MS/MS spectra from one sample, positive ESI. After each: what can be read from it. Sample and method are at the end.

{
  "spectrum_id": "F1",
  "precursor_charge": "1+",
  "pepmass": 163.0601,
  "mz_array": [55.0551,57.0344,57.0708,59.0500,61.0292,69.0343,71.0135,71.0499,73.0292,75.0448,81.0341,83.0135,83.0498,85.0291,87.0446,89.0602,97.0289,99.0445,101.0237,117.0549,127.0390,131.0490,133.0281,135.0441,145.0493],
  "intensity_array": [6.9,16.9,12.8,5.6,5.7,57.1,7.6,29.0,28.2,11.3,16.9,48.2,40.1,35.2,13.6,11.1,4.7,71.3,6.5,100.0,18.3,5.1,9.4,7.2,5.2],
  "assignment": ["","C3H5O+ (C3H6O4 lost)","","C3H7O+ (C3H4O4 lost)","C2H5O2+ (C4H6O3 lost)","C4H5O+ (C2H6O4 lost)","C3H3O2+ (C3H8O3 lost)","C4H7O+ (C2H4O4 lost)","C3H5O2+ (C3H6O3 lost)","C3H7O2+ (C3H4O3 lost)","C5H5O+ (CH6O4 lost)","C4H3O2+ (C2H8O3 lost)","C5H7O+ (CH4O4 lost)","C4H5O2+ (C2H6O3 lost)","C4H7O2+ (C2H4O3 lost)","","C5H5O2+ (CH6O3 lost)","C5H7O2+ (CH2O2 + H2O lost)","C4H5O3+ (C2H6O2 lost)","C5H9O3+ (CH2O2 lost)","C6H7O3+ (2 H2O lost)","","","","C6H9O4+ (H2O lost)"]
}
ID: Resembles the [M+H-H2O]+ spectrum of Mannitol (OCC(O)C(O)C(O)C(O)CO, m/z 165.0757); the precursor differs by -H2. Ion formula C6H11O5+. Treat the relationship as a lead only. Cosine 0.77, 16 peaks. RT 0.0 min.

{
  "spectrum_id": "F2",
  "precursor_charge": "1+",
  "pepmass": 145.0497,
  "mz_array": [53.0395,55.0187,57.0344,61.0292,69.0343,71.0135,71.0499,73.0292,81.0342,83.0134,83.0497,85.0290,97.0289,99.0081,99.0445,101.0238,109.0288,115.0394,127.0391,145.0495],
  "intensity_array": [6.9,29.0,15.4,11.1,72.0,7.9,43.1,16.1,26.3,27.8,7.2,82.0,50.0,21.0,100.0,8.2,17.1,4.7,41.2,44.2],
  "assignment": ["C4H5+ (C2H4O4 lost)","C3H3O+ (C3H6O3 lost)","C3H5O+ (C3H4O3 lost)","C2H5O2+ (C4H4O2 lost)","C4H5O+ (C2H4O3 lost)","C3H3O2+ (C3H6O2 lost)","C4H7O+ (C2H2O3 lost)","C3H5O2+ (C3H4O2 lost)","C5H5O+ (CH2O2 + H2O lost)","C4H3O2+ (C2H6O2 lost)","C5H7O+ (CH2O3 lost)","C4H5O2+ (C2H4O2 lost)","C5H5O2+ (CH4O2 lost)","C4H3O3+ (C2H6O lost)","C5H7O2+ (CH2O2 lost)","C4H5O3+ (C2H4O lost)","C6H5O2+ (2 H2O lost)","C5H7O3+ (CH2O lost)","C6H7O3+ (H2O lost)","C6H9O4+ precursor"]
}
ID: The ion is C6H9O4+. Confidence 1.00. RT 0.2 min.

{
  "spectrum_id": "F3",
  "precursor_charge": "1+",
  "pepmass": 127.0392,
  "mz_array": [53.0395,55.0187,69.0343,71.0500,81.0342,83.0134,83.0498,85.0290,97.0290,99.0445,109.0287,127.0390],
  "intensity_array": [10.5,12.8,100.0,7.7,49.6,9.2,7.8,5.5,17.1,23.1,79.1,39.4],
  "assignment": ["C4H5+ (C2H2O3 lost)","C3H3O+ (C3H4O2 lost)","C4H5O+ (C2H2O2 lost)","C4H7O+ (C2O2 lost)","C5H5O+ (CH2O2 lost)","C4H3O2+ (C2H4O lost)","C5H7O+ (CO2 lost)","C4H5O2+ (C2H2O lost)","C5H5O2+ (CH2O lost)","C5H7O2+ (CO lost)","C6H5O2+ (H2O lost)","C6H7O3+ precursor"]
}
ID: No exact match. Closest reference: Monomethyl glutaric acid, COC(=O)CCCC(=O)O ([M+H-H2O]+ 129.0546), shifted by -2.0157 (-H2). That gives C6H7O3+. The link is tentative. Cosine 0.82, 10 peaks. Possibly an in-source product of F2. RT 0.2 min.

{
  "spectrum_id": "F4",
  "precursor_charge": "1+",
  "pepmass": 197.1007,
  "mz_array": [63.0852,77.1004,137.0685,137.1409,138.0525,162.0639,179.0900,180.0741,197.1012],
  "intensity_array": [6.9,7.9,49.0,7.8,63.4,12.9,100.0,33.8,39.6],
  "assignment": ["","","C5H10N2NaO+ (CH4N2O lost)","","C5H9NNaO2+ (CH5N3 lost)","","C6H12N4NaO+ (H2O lost)","C6H11N3NaO2+ (NH3 lost)","C6H14N4NaO2+ precursor"]
}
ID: Level 2: Arginine | C6H14N4O2 | [M+Na]+ | N=C(N)NCCCC(N)C(=O)O. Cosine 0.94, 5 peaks. RT 0.2 min.

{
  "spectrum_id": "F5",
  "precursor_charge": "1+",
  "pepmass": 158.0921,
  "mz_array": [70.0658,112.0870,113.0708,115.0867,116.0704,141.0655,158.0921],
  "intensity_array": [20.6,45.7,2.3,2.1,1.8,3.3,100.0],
  "assignment": ["C4H8N+ (C2H4N2O2 lost)","C5H10N3+ (CH2O2 lost)","C5H9N2O+ (CH3NO lost)","C5H11N2O+ (HNCO lost)","C5H10NO2+ (CH2N2 lost)","C6H9N2O2+ (NH3 lost)","C6H12N3O2+ precursor"]
}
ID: C6H12N3O2+; most likely C6H11N3O2 as [M+H]+. No structure assigned. Confidence 0.98. RT 0.3 min.
Chance of each structure for C6H11N3O2 [M+H]+: 2-amino-5-(cyanoamino)pentanoic acid, N#CNCCCC(N)C(=O)O 0.30; NC1=NCCCC(C(=O)O)N1 0.23; 2-amino-2-(propyliminomethylimino)acetic acid, CCCN=CN=C(N)C(=O)O 0.04; none of these 0.43

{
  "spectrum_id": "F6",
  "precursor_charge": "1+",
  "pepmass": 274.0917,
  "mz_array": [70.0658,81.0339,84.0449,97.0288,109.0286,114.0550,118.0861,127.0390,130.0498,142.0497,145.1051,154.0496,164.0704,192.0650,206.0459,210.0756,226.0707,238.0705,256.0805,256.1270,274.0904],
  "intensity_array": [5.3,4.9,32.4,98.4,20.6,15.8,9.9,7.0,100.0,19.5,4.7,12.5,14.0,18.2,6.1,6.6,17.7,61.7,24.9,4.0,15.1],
  "assignment": ["C4H8N+","C5H5O+ (C6H11NO6 lost)","C4H6NO+ (C7H10O6 lost)","C5H5O2+ (C6H11NO5 lost)","C6H5O2+ (C5H11NO5 lost)","C5H8NO2+ (C6H8O5 lost)","C5H12NO2+ (C6H4O5 lost)","C6H7O3+ (C5H9NO4 lost)","C5H8NO3+ (C6H8O4 lost)","C6H8NO3+ (C5H8O4 lost)","","C7H8NO3+ (C4H8O4 lost)","C9H10NO2+ (C2H6O5 lost)","","C10H8NO4+ (CH8O3 lost)","C10H12NO4+ (CH2O2 + H2O lost)","C10H12NO5+ (CH4O2 lost)","","","","C11H16NO7+ precursor"]
}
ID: The ion is C11H16NO7+. Confidence 0.99. RT 0.3 min.
Chance of each structure for C11H17NO8 [M+H-H2O]+: N-Fructosyl pyroglutamate, O=C(O)C1CCC(=O)N1CC1(O)OC(CO)C(O)C1O 0.12; O=C(O)C1CCC(=O)N1CC1(O)OCC(O)C(O)C1O 0.07; O=C(CN1C(=O)CCC1C(=O)O)C(O)C(O)C(O)CO 0.04; none of these 0.77

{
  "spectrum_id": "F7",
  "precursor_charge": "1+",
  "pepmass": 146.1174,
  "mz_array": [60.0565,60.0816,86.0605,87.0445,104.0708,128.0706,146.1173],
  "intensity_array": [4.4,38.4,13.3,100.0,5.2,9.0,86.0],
  "assignment": ["","C3H10N+ (C4H6O2 lost)","C4H8NO+ (C3H8O lost)","C4H7O2+ (C3H9N lost)","C4H10NO2+ (C3H6 lost)","","C7H16NO2+ precursor"]
}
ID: The ion is C7H16NO2+. Confidence 1.00. RT 0.3 min.
Chance of each structure for C7H16NO2 [M]+: Acetylcholine, CC(=O)OCC[N+](C)(C)C 0.39; Deoxycarnitine, C[N+](C)(C)CCCC(=O)O 0.13; none of these 0.48

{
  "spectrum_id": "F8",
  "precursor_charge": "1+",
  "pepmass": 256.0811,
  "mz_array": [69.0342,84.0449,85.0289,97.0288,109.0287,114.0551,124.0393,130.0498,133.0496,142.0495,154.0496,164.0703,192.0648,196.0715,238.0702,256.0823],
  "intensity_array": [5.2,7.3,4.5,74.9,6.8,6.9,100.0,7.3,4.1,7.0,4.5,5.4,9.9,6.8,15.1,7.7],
  "assignment": ["C4H5O+ (C7H9NO5 lost)","C4H6NO+ (C7H8O5 lost)","C4H5O2+ (C7H9NO4 lost)","C5H5O2+ (C6H9NO4 lost)","C6H5O2+ (C5H9NO4 lost)","C5H8NO2+ (C6H6O4 lost)","C6H6NO2+ (C5H8O4 lost)","C5H8NO3+ (C6H6O3 lost)","C5H9O4+ (C6H5NO2 lost)","C6H8NO3+ (C5H6O3 lost)","C7H8NO3+ (C4H6O3 lost)","C9H10NO2+ (C2H4O4 lost)","","","","C11H14NO6+ precursor"]
}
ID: The ion is C11H14NO6+. Confidence 0.99. RT 0.3 min.

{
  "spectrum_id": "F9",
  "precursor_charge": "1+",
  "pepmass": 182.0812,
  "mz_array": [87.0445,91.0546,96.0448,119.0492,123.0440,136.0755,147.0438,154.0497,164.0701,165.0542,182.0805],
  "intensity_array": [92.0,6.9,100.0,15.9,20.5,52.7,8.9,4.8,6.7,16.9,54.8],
  "assignment": ["C4H7O2+ (C5H5NO lost)","C7H7+ (C2H5NO3 lost)","C5H6NO+ (C4H6O2 lost)","C8H7O+ (CH5NO2 lost)","C7H7O2+ (C2H5NO lost)","C8H10NO+ (CH2O2 lost)","C9H7O2+ (H2O + NH3 lost)","C7H8NO3+ (C2H4 lost)","C9H10NO2+ (H2O lost)","C9H9O3+ (NH3 lost)","C9H12NO3+ precursor"]
}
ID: The ion is C9H12NO3+. Confidence 1.00. RT 0.3 min.
Chance of each structure for C9H11NO3 [M+H]+: 4-(4-oxo-1-pyridinyl)butanoic acid, O=C(O)CCCn1ccc(=O)cc1 0.06; 4-(2-oxo-1-pyridinyl)butanoic acid, O=C(O)CCCn1ccccc1=O 0.04; O=C([O-])CCC[n+]1cccc(O)c1 (in silico) 0.04; none of these 0.86

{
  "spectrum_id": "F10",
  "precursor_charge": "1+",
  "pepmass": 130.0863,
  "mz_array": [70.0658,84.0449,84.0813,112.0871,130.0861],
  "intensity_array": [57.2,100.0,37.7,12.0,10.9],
  "assignment": ["C4H8N+ (C2H4O2 lost)","C4H6NO+ (C2H6O lost)","C5H10N+ (CH2O2 lost)","","C6H12NO2+ precursor"]
}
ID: The ion is C6H12NO2+. Confidence 0.99. RT 0.3 min.

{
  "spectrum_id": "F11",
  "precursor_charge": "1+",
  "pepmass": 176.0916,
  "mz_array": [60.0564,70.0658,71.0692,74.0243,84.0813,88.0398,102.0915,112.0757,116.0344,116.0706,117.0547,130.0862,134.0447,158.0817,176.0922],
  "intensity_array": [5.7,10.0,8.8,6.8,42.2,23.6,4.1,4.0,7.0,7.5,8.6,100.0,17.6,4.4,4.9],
  "assignment": ["","C4H8N+ (C3H6O4 lost)","","C2H4NO2+ (C5H10O2 lost)","C5H10N+ (C2H4O4 lost)","C3H6NO2+ (C4H8O2 lost)","C5H12NO+ (C2H2O3 lost)","C6H10NO+ (CH2O2 + H2O lost)","C4H6NO3+ (C3H8O lost)","C5H10NO2+ (C2H4O2 lost)","C5H9O3+ (C2H5NO lost)","C6H12NO2+ (CH2O2 lost)","C4H8NO4+ (C3H6 lost)","C7H12NO3+ (H2O lost)","C7H14NO4+ precursor"]
}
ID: C7H14NO4+; most likely C7H13NO4 as [M+H]+. No structure assigned. Confidence 0.98. RT 0.3 min.
Chance of each structure for C7H13NO4 [M+H]+: 2-(carboxymethylamino)pentanoic acid, CCCC(NCC(=O)O)C(=O)O 0.04; 2-[[(1R)-1-carboxyethyl]amino]butanoic acid, CCC(NC(C)C(=O)O)C(=O)O 0.04; 2-(propylamino)butanedioic acid, CCCNC(CC(=O)O)C(=O)O 0.03; none of these 0.89

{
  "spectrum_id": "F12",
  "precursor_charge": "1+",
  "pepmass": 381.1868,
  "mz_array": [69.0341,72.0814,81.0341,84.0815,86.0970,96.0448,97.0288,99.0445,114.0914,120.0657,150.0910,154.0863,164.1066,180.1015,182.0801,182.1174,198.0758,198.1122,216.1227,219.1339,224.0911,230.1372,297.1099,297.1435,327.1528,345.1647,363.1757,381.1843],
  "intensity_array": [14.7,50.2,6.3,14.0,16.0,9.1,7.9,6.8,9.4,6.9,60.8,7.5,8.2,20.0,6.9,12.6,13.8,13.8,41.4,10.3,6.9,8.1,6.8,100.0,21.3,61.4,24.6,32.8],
  "assignment": ["C4H5O+","C4H10N+","C5H5O+","C5H10N+","C5H12N+","C5H6NO+","C5H5O2+","C5H7O2+","C6H12NO+","C4H10NO3+","C9H12NO+","C8H12NO2+","C10H14NO+","C10H14NO2+","","C10H16NO2+ (C5H13NO7 lost)","C9H12NO4+ (C6H17NO5 lost)","C10H16NO3+ (C5H13NO6 lost)","C10H18NO4+ (C5H11NO5 lost)","C9H19N2O4+ (C6H10O5 lost)","","","C13H17N2O6+ (C2H12O3 lost)","","","","C15H27N2O8+ (H2O lost)","C15H29N2O9+ precursor"]
}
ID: C15H29N2O9+; most likely C15H28N2O9 as [M+H]+. No structure assigned. Likely class: Carboxylic acids and derivatives. Confidence 0.93. RT 0.3 min.

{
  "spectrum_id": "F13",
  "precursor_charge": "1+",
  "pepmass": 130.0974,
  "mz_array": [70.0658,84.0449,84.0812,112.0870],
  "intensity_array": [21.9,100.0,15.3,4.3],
  "assignment": ["C4H8N+ (CH4N2O lost)","C4H6NO+ (CH6N2 lost)","","C5H10N3+ (H2O lost)"]
}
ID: The ion is C5H12N3O+. May be an in-source fragment. Confidence 0.98. RT 0.3 min.

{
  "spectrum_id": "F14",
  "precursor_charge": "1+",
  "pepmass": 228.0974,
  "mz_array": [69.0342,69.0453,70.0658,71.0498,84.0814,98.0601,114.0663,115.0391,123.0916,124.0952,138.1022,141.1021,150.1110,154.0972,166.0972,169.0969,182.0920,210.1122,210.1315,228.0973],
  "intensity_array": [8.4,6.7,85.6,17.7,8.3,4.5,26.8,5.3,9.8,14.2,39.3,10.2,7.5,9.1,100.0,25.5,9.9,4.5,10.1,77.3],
  "assignment": ["C4H5O+ (C5H9N3O3 lost)","C3H5N2+ (C6H9NO4 lost)","C4H8N+ (C5H6N2O4 lost)","C4H7O+ (C5H7N3O3 lost)","C5H10N+ (C4H4N2O4 lost)","C5H8NO+ (C4H6N2O3 lost)","C4H8N3O+ (C5H6O3 lost)","C5H7O3+ (C4H7N3O lost)","C7H11N2+ (C2H3NO4 lost)","","C7H12N3+ (C2H2O4 lost)","C7H13N2O+ (C2HNO3 lost)","","C7H12N3O+ (C2H2O3 lost)","C8H12N3O+ (CH2O3 lost)","C8H13N2O2+ (CHNO2 lost)","C8H12N3O2+ (CH2O2 lost)","","","C9H14N3O4+ precursor"]
}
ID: C9H14N3O4+; most likely C9H13N3O4 as [M+H]+. No structure assigned. Confidence 0.74. RT 0.3 min.

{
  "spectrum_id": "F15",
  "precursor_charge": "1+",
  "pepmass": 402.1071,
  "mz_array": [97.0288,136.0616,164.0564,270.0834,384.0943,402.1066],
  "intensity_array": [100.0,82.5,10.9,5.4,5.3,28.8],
  "assignment": ["C5H5O2+","","C6H6N5O+","","","C15H13FN9O4+ precursor"]
}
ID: Ion C15H13FN9O4+; neutral C15H12FN9O4, RDBE 14; structure open. RT 0.3 min.

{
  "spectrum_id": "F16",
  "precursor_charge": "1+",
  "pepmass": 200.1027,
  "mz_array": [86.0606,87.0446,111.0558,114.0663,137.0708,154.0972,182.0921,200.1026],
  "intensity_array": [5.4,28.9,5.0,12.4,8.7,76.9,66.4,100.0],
  "assignment": ["C4H8NO+ (C4H6N2O2 lost)","C4H7O2+ (C4H7N3O lost)","C5H7N2O+ (C3H7NO2 lost)","C4H8N3O+ (C4H6O2 lost)","C7H9N2O+ (CH5NO2 lost)","C7H12N3O+ (CH2O2 lost)","C8H12N3O2+ (H2O lost)","C8H14N3O3+ precursor"]
}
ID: C8H14N3O3+; most likely C8H13N3O3 as [M+H]+. No structure assigned. Confidence 0.97. RT 0.3 min.
Chance of each structure for C8H13N3O3 [M+H]+: 4-(2-imino-3-methyl-5-oxoimidazolidin-1-yl)butanoic acid, CN1CC(=O)N(CCCC(=O)O)C1=N 0.20; CN1CC(=O)NC1=NCCCC(=O)O (in silico) 0.03; none of these 0.77

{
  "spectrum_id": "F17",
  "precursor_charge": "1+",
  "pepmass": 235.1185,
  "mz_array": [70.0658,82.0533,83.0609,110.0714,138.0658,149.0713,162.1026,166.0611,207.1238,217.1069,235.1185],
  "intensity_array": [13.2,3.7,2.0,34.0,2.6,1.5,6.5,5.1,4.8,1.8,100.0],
  "assignment": ["C4H8N+ (C7H7N3O2 lost)","","C4H7N2+ (C7H8N2O2 lost)","C5H8N3+ (C6H7NO2 lost)","C6H8N3O+ (C5H7NO lost)","C8H9N2O+ (C3H6N2O lost)","C9H12N3+ (C2H3NO2 lost)","C7H8N3O2+ (C4H7N lost)","C10H15N4O+ (CO lost)","","C11H15N4O2+ precursor"]
}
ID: The ion is C11H15N4O2+. Confidence 1.00. RT 0.3 min.

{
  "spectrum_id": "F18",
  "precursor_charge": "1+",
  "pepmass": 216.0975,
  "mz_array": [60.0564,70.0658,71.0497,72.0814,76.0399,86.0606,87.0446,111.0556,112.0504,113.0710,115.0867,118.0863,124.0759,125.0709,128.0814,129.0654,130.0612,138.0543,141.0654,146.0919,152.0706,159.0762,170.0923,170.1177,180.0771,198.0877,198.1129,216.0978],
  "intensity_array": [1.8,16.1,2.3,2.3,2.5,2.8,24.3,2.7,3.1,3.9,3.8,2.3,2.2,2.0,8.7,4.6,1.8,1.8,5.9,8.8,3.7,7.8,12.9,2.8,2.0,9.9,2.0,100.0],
  "assignment": ["","C4H8N+ (C4H6N2O4 lost)","C4H7O+ (C4H7N3O3 lost)","C4H10N+ (C4H4N2O4 lost)","C2H6NO2+ (C6H8N2O2 lost)","C4H8NO+ (C4H6N2O3 lost)","C4H7O2+ (C4H7N3O2 lost)","C5H7N2O+ (C3H7NO3 lost)","C4H6N3O+ (C4H8O3 lost)","C5H9N2O+ (C3H5NO3 lost)","C5H11N2O+ (C3H3NO3 lost)","C5H12NO2+ (C3H2N2O2 lost)","C7H10NO+ (CH4N2O3 lost)","C6H9N2O+ (C2H5NO3 lost)","C5H10N3O+ (C3H4O3 lost)","C5H9N2O2+ (C3H5NO2 lost)","C4H8N3O2+ (C4H6O2 lost)","C7H8NO2+ (CH6N2O2 lost)","C6H9N2O2+ (C2H5NO2 lost)","C5H12N3O2+ (C3H2O2 lost)","","C6H11N2O3+ (C2H3NO lost)","C7H12N3O2+ (CH2O2 lost)","","C8H10N3O2+ (2 H2O lost)","C8H12N3O3+ (H2O lost)","","C8H14N3O4+ precursor"]
}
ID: C8H14N3O4+; most likely C8H13N3O4 as [M+H]+. No structure assigned. Confidence 0.82. RT 0.3 min.

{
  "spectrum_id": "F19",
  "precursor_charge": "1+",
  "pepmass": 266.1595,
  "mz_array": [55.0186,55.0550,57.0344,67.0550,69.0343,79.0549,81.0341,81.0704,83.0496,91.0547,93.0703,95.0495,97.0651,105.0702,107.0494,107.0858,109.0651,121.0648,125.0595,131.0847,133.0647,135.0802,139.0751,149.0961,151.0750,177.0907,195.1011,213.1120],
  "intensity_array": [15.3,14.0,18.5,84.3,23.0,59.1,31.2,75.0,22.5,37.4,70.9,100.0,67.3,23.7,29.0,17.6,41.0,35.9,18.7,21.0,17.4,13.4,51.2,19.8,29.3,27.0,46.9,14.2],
  "assignment": ["C3H3O+","C4H7+","C3H5O+","C5H7+ (C6H17NO6 lost)","C4H5O+ (C7H19NO5 lost)","C6H7+ (C5H17NO6 lost)","C5H5O+ (C6H19NO5 lost)","C6H9+ (C5H15NO6 lost)","C5H7O+ (C6H17NO5 lost)","C7H7+ (C4H17NO6 lost)","C7H9+ (C4H15NO6 lost)","C6H7O+ (C5H17NO5 lost)","C6H9O+ (C5H15NO5 lost)","C8H9+ (C3H15NO6 lost)","C7H7O+ (C4H17NO5 lost)","C8H11+ (C3H13NO6 lost)","C7H9O+ (C4H15NO5 lost)","C8H9O+ (C3H15NO5 lost)","C7H9O2+ (C4H15NO4 lost)","","C9H9O+ (C2H15NO5 lost)","C9H11O+ (C2H13NO5 lost)","C8H11O2+ (C3H13NO4 lost)","C10H13O+ (CH11NO5 lost)","C9H11O2+ (C2H13NO4 lost)","C11H13O2+ (H11NO4 lost)","C11H15O3+ (H9NO3 lost)","C11H17O4+ (2 H2O + NH3 lost)"]
}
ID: C11H24NO6+; most likely C11H20O6 as [M+NH4]+. No structure assigned. Confidence 0.96. RT 0.3 min.

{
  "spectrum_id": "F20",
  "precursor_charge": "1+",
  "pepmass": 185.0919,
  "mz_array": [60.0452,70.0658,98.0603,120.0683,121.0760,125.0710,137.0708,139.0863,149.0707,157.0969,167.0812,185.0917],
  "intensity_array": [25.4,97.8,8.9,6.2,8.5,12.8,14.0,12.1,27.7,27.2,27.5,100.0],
  "assignment": ["C2H6NO+ (C6H7NO2 lost)","C4H8N+ (C4H5NO3 lost)","C5H8NO+ (C3H5NO2 lost)","","C7H9N2+ (CH2O2 + H2O lost)","C6H9N2O+ (C2H4O2 lost)","C7H9N2O+ (CH4O2 lost)","C7H11N2O+ (CH2O2 lost)","C8H9N2O+ (2 H2O lost)","C7H13N2O2+ (CO lost)","C8H11N2O2+ (H2O lost)","C8H13N2O3+ precursor"]
}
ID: C8H13N2O3+; most likely C8H12N2O3 as [M+H]+. No structure assigned. Confidence 0.75. RT 0.3 min.
Chance of each structure for C8H12N2O3 [M+H]+: O=C1NC(CO)C(=O)N2CCCC12 0.32; 3-[3-(hydroxymethyl)pyrazin-2-yl]propane-1,2-diol, OCc1nccnc1CC(O)CO 0.03; none of these 0.65

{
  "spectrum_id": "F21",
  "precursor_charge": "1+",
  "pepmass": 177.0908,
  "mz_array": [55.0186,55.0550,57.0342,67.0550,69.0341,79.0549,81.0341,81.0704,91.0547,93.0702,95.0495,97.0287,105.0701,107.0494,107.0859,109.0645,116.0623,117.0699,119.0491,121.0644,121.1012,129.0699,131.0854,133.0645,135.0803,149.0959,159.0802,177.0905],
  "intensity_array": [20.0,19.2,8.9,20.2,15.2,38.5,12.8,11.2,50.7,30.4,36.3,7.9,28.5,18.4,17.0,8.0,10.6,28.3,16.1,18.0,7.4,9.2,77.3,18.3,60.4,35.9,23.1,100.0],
  "assignment": ["C3H3O+ (C8H10O lost)","C4H7+ (C7H6O2 lost)","C3H5O+ (C8H8O lost)","C5H7+ (C6H6O2 lost)","C4H5O+ (C7H8O lost)","C6H7+ (C5H6O2 lost)","C5H5O+ (C6H8O lost)","C6H9+ (C5H4O2 lost)","C7H7+ (C4H6O2 lost)","C7H9+ (C4H4O2 lost)","C6H7O+ (C5H6O lost)","C5H5O2+ (C6H8 lost)","C8H9+ (C3H4O2 lost)","C7H7O+ (C4H6O lost)","C8H11+ (C3H2O2 lost)","C7H9O+ (C4H4O lost)","C9H8+•","C9H9+ (C2H4O2 lost)","C8H7O+ (C3H6O lost)","C8H9O+ (C3H4O lost)","C9H13+ (C2O2 lost)","C10H9+ (CH4O2 lost)","C10H11+ (CH2O2 lost)","C9H9O+ (C2H4O lost)","C9H11O+ (C2H2O lost)","C10H13O+ (CO lost)","C11H11O+ (H2O lost)","C11H13O2+ precursor"]
}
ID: The ion is C11H13O2+. Confidence 1.00. RT 0.4 min.

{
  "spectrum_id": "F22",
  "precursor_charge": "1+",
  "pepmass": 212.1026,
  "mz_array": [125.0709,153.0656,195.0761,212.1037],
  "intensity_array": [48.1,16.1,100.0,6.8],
  "assignment": ["C6H9N2O+ (C3H5NO2 lost)","C7H9N2O2+ (C2H5NO lost)","C9H11N2O3+ (NH3 lost)","C9H14N3O3+ precursor"]
}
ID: C9H14N3O3+; most likely C9H13N3O3 as [M+H]+. No structure assigned. Confidence 0.96. RT 0.4 min.
Chance of each structure for C9H13N3O3 [M+H]+: NC(=O)CC1NC(=O)C2CCCN2C1=O (in silico) 0.12; none of these 0.88

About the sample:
Organism: Solanum tuberosum
MS platform: Orbitrap
Extract: methanol with 1% acetic acid
Material: tuber skin (periderm)
Keywords: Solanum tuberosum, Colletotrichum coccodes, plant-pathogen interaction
